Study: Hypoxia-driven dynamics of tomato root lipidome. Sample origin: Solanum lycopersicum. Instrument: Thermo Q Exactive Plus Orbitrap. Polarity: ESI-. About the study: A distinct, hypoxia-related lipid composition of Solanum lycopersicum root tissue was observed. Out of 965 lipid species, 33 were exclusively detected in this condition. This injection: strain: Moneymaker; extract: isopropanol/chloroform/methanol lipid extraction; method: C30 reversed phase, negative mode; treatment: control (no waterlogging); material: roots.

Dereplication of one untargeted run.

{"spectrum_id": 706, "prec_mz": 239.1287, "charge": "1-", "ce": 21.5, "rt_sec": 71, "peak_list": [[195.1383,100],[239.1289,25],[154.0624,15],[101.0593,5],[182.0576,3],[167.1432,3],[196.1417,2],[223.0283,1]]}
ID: Ion C13H19O4-, likely [M-H]- of C13H20O4; structure open. Confidence 0.98.
Candidates for C13H20O4 [M-H]-, with the chance of each: CC(C)CC(=O)C1=C(O)C(CC(C)C)OC1=O, p=0.07; CC(C)(C)C(=O)C1(O)OC(=O)C=C1C(C)(C)C (in silico), p=0.07; not listed, p=0.86
Fragment ions: 195.1383 = C12H19O2- loss of CO2; 239.1289 = precursor

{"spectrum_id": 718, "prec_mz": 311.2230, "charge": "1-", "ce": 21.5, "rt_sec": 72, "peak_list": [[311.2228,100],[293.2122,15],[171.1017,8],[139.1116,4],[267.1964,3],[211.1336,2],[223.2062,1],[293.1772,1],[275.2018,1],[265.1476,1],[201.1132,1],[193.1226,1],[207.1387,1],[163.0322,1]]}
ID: The ion is C18H31O4-. Confidence 1.00.
Fragment ions: 171.1017 = C9H15O3- loss of C9H16O; 193.1226 = C12H17O2- loss of C6H14O2; 201.1132 = C10H17O4- loss of C8H14; 207.1387 = C13H19O2- loss of C5H12O2; 211.1336 = C12H19O3- loss of C6H12O; 223.2062 = C15H27O- loss of C3H4O3; 267.1964 = C16H27O3- loss of C2H4O; 275.2018 = C18H27O2- loss of 2 H2O; 293.2122 = C18H29O3- loss of H2O; 311.2228 = precursor

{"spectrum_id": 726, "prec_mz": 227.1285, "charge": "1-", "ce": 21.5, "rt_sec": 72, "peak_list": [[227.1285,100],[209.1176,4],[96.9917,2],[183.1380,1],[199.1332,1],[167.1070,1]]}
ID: The ion is C12H19O4-. May be an in-source fragment. Confidence 0.98.
Fragment ions: 167.1070 = C10H15O2- loss of C2H4O2; 199.1332 = C11H19O3- loss of CO; 209.1176 = C12H17O3- loss of H2O; 227.1285 = precursor

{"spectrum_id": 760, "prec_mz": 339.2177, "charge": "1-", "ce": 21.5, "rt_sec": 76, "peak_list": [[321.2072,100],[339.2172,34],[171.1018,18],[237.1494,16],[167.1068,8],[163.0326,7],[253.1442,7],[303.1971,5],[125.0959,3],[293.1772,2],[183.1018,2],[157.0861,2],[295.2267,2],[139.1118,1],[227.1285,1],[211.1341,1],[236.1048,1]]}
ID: Ion C19H31O5-, likely [M-H]- of C19H32O5; structure open. Confidence 0.99.
Fragment ions: 167.1068 = C10H15O2- loss of C9H16O3; 171.1018 = C9H15O3- loss of C10H16O2; 237.1494 = C14H21O3- loss of C5H10O2; 253.1442 = C14H21O4- loss of C5H10O; 303.1971 = C19H27O3- loss of 2 H2O; 321.2072 = C19H29O4- loss of H2O; 339.2172 = precursor

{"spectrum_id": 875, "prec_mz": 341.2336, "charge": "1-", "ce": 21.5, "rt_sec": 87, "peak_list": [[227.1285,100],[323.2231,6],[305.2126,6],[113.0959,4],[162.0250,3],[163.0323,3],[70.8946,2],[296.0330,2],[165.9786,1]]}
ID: The ion is C19H33O5-. Confidence 1.00.
Fragment ions: 227.1285 = C12H19O4- loss of C7H14O; 305.2126 = C19H29O3- loss of 2 H2O; 323.2231 = C19H31O4- loss of H2O

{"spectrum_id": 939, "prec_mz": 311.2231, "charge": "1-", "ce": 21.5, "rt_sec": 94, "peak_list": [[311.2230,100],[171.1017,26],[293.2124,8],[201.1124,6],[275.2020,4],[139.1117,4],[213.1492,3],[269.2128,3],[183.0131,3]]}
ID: Ion C18H31O4-, likely [M-H]- of C18H32O4; structure open. Confidence 0.99.
Fragment ions: 171.1017 = C9H15O3- loss of C9H16O; 201.1124 = C10H17O4- loss of C8H14; 213.1492 = C12H21O3- loss of C6H10O; 269.2128 = C16H29O3- loss of C2H2O; 275.2020 = C18H27O2- loss of 2 H2O; 293.2124 = C18H29O3- loss of H2O; 311.2230 = precursor

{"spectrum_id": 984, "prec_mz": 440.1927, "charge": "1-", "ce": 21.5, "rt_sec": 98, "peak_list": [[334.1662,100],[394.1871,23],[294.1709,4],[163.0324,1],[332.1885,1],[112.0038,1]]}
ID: The ion is C21H30NO9-. Confidence 1.00.
Fragment ions: 334.1662 = C18H24NO5- loss of C3H6O4; 394.1871 = C20H28NO7- loss of CH2O2

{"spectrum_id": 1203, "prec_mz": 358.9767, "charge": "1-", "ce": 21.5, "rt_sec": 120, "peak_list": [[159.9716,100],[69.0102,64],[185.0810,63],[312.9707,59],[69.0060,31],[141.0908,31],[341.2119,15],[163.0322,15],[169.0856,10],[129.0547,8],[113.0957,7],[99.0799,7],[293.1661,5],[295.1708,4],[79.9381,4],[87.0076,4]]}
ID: The ion is C14H10Cl3N2O3-. Confidence 0.98.
Fragment ions: 69.0102 = C2HN2O-; 159.9716 = C6H4Cl2N- loss of C8H6ClNO3; 163.0322 = C10H8Cl- loss of C4H2Cl2N2O3; 312.9707 = C13H8Cl3N2O- loss of CH2O2
